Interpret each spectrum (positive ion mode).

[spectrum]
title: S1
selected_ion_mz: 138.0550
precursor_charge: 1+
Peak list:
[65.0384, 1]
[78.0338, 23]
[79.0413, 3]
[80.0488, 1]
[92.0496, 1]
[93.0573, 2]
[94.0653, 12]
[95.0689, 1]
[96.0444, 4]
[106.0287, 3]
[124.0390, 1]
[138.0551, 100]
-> [M+H]+, C7H7NO2, C[n+]1ccccc1C(=O)[O-], Homarine [level 2]. (Pyridines and derivatives). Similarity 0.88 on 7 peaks. RT = 83 s.
Peaks:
  65.0384 = C5H5+ (loss of C2H3NO2)
  78.0338 = C5H4N+ (loss of C2H4O2)
  79.0413 = C5H5N+•
  92.0496 = C6H6N+ (loss of CH2O2)
  93.0573 = C6H7N+•
  94.0653 = C6H8N+ (loss of CO2)
  106.0287 = C6H4NO+ (loss of CH4O)
  138.0551 = C7H8NO2+ precursor

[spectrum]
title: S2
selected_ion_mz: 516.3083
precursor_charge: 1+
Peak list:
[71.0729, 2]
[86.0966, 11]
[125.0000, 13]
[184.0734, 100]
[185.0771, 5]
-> Lipid LPC 18:4 (C26H46NO7P, [M+H]+); chains and positions are not fixed. Estimated probability 0.94. RT = 922 s.
Peaks:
  86.0966 = C5H12N+
  125.0000 = C2H6O4P+
  184.0734 = C5H15NO4P+

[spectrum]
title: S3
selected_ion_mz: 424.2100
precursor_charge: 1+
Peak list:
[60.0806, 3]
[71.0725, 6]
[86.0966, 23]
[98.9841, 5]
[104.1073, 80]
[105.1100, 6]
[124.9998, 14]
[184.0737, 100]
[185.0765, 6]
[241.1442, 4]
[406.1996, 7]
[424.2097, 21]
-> C18H35NO8P+; most likely C18H34NO8P as [M+H]+. No structure assigned. Class: Glycerophospholipids. Estimated probability 0.92. RT = 535 s.
Peaks:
  86.0966 = C5H12N+
  98.9841 = H4O4P+
  104.1073 = C5H14NO+
  124.9998 = C2H6O4P+
  184.0737 = C5H15NO4P+
  406.1996 = C18H33NO7P+ (loss of H2O)
  424.2097 = C18H35NO8P+ precursor

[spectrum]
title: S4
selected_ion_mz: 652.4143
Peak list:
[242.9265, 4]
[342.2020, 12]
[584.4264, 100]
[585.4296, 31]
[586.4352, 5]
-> Unknown. RT = 1365 s

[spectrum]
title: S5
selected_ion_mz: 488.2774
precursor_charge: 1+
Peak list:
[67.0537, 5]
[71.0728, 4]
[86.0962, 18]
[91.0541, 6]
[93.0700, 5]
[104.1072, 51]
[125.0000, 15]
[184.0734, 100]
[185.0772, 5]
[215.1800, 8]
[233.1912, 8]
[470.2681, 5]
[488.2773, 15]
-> Fragments are those of a lysophosphatidylcholine. Mass fits LPC 16:4, C24H42NO7P, as [M+H]+. RT = 842 s.
Peaks:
  67.0537 = C5H7+
  86.0962 = C5H12N+
  91.0541 = C7H7+
  93.0700 = C7H9+
  104.1072 = C5H14NO+
  125.0000 = C2H6O4P+
  184.0734 = C5H15NO4P+
  215.1800 = C16H23+
  233.1912 = C16H25O+
  470.2681 = C24H41NO6P+ (loss of H2O)
  488.2773 = C24H43NO7P+ precursor

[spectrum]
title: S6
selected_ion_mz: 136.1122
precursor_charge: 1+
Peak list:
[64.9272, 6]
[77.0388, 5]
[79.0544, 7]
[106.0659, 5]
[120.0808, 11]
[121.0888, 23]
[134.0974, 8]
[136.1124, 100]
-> Composition C9H14N+; not identified further. Estimated probability 1.00. RT = 1541 s.
Peaks:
  77.0388 = C6H5+ (loss of C3H9N)
  79.0544 = C6H7+ (loss of C3H7N)
  106.0659 = C7H8N+ (loss of C2H6)
  120.0808 = C8H10N+ (loss of CH4)
  121.0888 = C8H11N+•
  136.1124 = C9H14N+ precursor

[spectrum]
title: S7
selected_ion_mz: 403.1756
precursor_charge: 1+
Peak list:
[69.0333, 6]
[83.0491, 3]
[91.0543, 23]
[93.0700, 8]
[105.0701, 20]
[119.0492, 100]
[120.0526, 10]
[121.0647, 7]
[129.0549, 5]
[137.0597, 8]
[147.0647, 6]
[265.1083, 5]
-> C22H27O7+; most likely C22H26O7 as [M+H]+. No structure assigned. Class: Benzene and substituted derivatives. Estimated probability 0.96. RT = 779 s.
Peaks:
  69.0333 = C4H5O+
  91.0543 = C7H7+
  93.0700 = C7H9+
  105.0701 = C8H9+
  119.0492 = C8H7O+
  121.0647 = C8H9O+
  129.0549 = C6H9O3+
  137.0597 = C8H9O2+
  147.0647 = C6H11O4+
  265.1083 = C14H17O5+
Possible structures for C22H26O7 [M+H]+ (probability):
  0.06 Cc1ccc(C2OC3COC(c4ccc(CO)cc4)OC3C(C(O)CO)O2)cc1 (in silico)
  0.04 Cc1ccc(C2OCC3OC(c4ccc(CO)cc4)OC(C(O)CO)C3O2)cc1 (in silico)
  0.04 Cc1ccc(C(=O)OCC(O)C(O)C(O)C2COC(c3ccc(C)cc3)O2)cc1 (in silico)
  0.86 something else

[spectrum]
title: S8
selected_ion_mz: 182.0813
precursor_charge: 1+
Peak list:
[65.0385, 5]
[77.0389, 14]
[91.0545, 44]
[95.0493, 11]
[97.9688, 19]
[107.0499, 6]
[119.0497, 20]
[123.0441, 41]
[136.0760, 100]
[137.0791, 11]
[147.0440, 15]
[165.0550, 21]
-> Tyrosine, C9H11NO3, [M+H]+, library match (level 2). SMILES NC(Cc1ccc(O)cc1)C(=O)O. Class: Organic acids and derivatives > Carboxylic acids and derivatives. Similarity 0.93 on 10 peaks. RT = 118 s.
Peaks:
  65.0385 = C5H5+
  77.0389 = C6H5+
  91.0545 = C7H7+ (loss of C2H5NO3)
  95.0493 = C6H7O+ (loss of C3H5NO2)
  107.0499 = C7H7O+ (loss of C2H5NO2)
  119.0497 = C8H7O+ (loss of CH5NO2)
  123.0441 = C7H7O2+ (loss of C2H5NO)
  136.0760 = C8H10NO+ (loss of CH2O2)
  147.0440 = C9H7O2+ (loss of H2O + NH3)
  165.0550 = C9H9O3+ (loss of NH3)

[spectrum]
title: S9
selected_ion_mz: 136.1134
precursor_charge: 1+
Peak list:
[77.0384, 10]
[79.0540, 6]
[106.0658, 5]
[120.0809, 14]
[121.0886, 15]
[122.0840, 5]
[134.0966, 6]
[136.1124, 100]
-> Composition C9H14N+; not identified further. Estimated probability 0.92. RT = 1567 s.
Peaks:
  77.0384 = C6H5+ (loss of C3H9N)
  79.0540 = C6H7+ (loss of C3H7N)
  106.0658 = C7H8N+ (loss of C2H6)
  120.0809 = C8H10N+ (loss of CH4)
  121.0886 = C8H11N+•
  136.1124 = C9H14N+ precursor

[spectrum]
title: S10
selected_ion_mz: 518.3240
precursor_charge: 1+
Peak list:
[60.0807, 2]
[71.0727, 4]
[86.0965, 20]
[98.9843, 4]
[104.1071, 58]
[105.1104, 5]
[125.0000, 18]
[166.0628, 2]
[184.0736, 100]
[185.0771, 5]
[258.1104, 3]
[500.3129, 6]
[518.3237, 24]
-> lysophosphatidylcholine; LPC 18:3; C26H48NO7P; [M+H]+. The chain is known only by its carbons and double bonds. RT = 1010 s.
Peaks:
  86.0965 = C5H12N+
  98.9843 = H4O4P+
  104.1071 = C5H14NO+
  125.0000 = C2H6O4P+
  184.0736 = C5H15NO4P+
  500.3129 = C26H47NO6P+ (loss of H2O)
  518.3237 = C26H49NO7P+ precursor

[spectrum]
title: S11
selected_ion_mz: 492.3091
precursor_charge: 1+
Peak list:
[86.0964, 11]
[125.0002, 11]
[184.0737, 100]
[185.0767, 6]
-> Composition C24H47NO7P+; not identified further. Class: Glycerophospholipids. Estimated probability 0.99. RT = 933 s.
Peaks:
  86.0964 = C5H12N+
  125.0002 = C2H6O4P+
  184.0737 = C5H15NO4P+

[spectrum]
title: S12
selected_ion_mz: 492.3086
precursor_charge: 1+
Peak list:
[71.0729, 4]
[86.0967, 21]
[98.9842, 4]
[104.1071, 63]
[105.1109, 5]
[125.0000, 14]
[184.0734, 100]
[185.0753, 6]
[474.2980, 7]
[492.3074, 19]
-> Fragments are those of a lysophosphatidylcholine. Mass fits LPC 16:2, C24H46NO7P, as [M+H]+. RT = 955 s.
Peaks:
  86.0967 = C5H12N+
  104.1071 = C5H14NO+
  125.0000 = C2H6O4P+
  184.0734 = C5H15NO4P+
  474.2980 = C24H45NO6P+ (loss of H2O)
  492.3074 = C24H47NO7P+ precursor

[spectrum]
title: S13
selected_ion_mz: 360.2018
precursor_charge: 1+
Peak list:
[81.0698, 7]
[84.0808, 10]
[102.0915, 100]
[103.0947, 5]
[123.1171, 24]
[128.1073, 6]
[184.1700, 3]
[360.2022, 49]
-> Composition C17H30NO7+; not identified further. Estimated probability 0.97. RT = 388 s.
Peaks:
  81.0698 = C6H9+
  84.0808 = C5H10N+
  102.0915 = C5H12NO+
  123.1171 = C9H15+
  128.1073 = C7H14NO+
  360.2022 = C17H30NO7+ precursor

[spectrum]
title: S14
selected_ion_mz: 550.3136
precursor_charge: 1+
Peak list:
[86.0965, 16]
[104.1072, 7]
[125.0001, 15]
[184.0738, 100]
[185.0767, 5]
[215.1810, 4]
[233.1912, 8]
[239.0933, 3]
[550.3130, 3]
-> Composition C26H49NO9P+; not identified further. Class: Glycerophospholipids. Estimated probability 0.92. RT = 810 s.
Peaks:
  86.0965 = C5H12N+
  104.1072 = C5H14NO+
  125.0001 = C2H6O4P+
  184.0738 = C5H15NO4P+
  233.1912 = C16H25O+
  550.3130 = C26H49NO9P+ precursor

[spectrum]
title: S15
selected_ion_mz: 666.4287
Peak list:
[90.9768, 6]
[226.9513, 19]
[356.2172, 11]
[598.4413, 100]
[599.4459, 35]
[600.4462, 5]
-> No confident match or formula. RT = 1393 s

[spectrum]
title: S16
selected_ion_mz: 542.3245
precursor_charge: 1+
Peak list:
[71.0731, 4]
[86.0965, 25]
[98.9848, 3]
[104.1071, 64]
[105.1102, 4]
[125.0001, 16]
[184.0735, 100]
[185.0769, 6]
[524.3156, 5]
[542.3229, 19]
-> Fragments are those of a lysophosphatidylcholine. Mass fits LPC 20:5, C28H48NO7P, as [M+H]+. Double-bond position and branching are not determined. RT = 995 s.
Peaks:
  86.0965 = C5H12N+
  104.1071 = C5H14NO+
  125.0001 = C2H6O4P+
  184.0735 = C5H15NO4P+
  524.3156 = C28H47NO6P+ (loss of H2O)
  542.3229 = C28H49NO7P+ precursor

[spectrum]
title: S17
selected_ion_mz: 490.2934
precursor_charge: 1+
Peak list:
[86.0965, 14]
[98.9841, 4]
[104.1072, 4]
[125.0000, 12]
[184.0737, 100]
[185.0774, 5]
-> [M+H]+ of LPC 16:3, C24H44NO7P (rule-based lipid annotation). RT = 871 s.
Peaks:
  86.0965 = C5H12N+
  104.1072 = C5H14NO+
  125.0000 = C2H6O4P+
  184.0737 = C5H15NO4P+

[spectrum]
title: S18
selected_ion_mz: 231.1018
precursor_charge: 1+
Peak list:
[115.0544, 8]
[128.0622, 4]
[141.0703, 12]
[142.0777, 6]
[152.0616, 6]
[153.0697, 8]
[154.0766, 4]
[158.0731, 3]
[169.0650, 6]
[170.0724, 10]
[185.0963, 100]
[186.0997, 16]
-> C14H15O3+; most likely C14H14O3 as [M+H]+. No structure assigned. Class: Naphthalenes. Estimated probability 1.00. RT = 741 s.
Peaks:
  115.0544 = C9H7+
  141.0703 = C11H9+ (loss of C3H6O3)
  153.0697 = C12H9+ (loss of C2H6O3)
  169.0650 = C12H9O+ (loss of C2H6O2)
  185.0963 = C13H13O+ (loss of CH2O2)

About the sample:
Organism: Pseudo-nitzschia multistriata
Acquired on: Bruker Daltonics maXis series
Preparation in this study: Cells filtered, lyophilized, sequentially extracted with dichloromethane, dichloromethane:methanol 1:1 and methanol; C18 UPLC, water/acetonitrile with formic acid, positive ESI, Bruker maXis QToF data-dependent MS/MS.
Medium: artificial sea water
Material: cell pellet endo-metabolites
Title: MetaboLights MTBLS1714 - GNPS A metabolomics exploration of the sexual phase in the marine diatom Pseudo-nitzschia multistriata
